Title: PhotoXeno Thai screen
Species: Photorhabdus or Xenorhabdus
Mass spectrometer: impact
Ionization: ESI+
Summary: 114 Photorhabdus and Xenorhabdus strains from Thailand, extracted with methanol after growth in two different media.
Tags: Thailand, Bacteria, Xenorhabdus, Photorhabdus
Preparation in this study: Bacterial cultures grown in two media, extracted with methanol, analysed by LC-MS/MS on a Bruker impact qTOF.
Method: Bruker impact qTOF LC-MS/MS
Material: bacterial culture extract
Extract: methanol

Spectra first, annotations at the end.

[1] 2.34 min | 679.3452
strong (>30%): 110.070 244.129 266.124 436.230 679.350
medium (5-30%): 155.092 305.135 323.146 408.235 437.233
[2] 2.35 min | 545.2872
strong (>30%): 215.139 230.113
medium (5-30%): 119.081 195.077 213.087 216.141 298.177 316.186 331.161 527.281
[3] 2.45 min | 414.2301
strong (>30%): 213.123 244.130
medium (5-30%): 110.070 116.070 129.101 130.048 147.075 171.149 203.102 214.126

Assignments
1 (679.3452): Ion C29H47N10O9+, likely [M+H]+ of C29H46N10O9; structure open. Likely class: Polypeptides. Confidence 0.98.
Assigned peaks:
110.070 C5H8N3+
155.092 C6H11N4O+
679.350 precursor
Ranked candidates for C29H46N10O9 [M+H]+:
CC(C)CC(NC(=O)CNC(=O)C(CCC(N)=O)NC(=O)C(N)Cc1cnc[nH]1)C(=O)N1CCCC1C(=O)NC(CCC(N)=O)C(=O)O, p=46%
CCC(C)C(NC(=O)CNC(=O)C(CCC(N)=O)NC(=O)C(N)Cc1cnc[nH]1)C(=O)N1CCCC1C(=O)NC(CCC(N)=O)C(=O)O (in silico), p=5%
other, p=49%
2 (545.2872): Ion C23H41N6O9+, likely [M+H]+ of C23H40N6O9; structure open. Likely class: Carboxylic acids and derivatives. Confidence 0.99.
Assigned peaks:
119.081 C4H11N2O2+
195.077 C9H11N2O3+
215.139 C10H19N2O3+
230.113 C9H16N3O4+
331.161 C13H23N4O6+
527.281 C23H39N6O8+ (H2O lost)
Ranked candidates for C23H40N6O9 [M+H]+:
CC(C)C(NC(=O)C1CCCN1C(=O)C(NC(=O)C(CCC(N)=O)NC(=O)C(N)C(C)O)C(C)O)C(=O)O (in silico), p=22%
other, p=78%
3 (414.2301): Ion C18H32N5O6+, likely [M+H]+ of C18H31N5O6; structure open. Likely class: Polypeptides.
Assigned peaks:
110.070 C5H8N3+
116.070 C5H10NO2+
129.101 C6H13N2O+
130.048 C5H8NO3+
147.075 C5H11N2O3+
171.149 C9H19N2O+
203.102 C8H15N2O4+
213.123 C10H17N2O3+
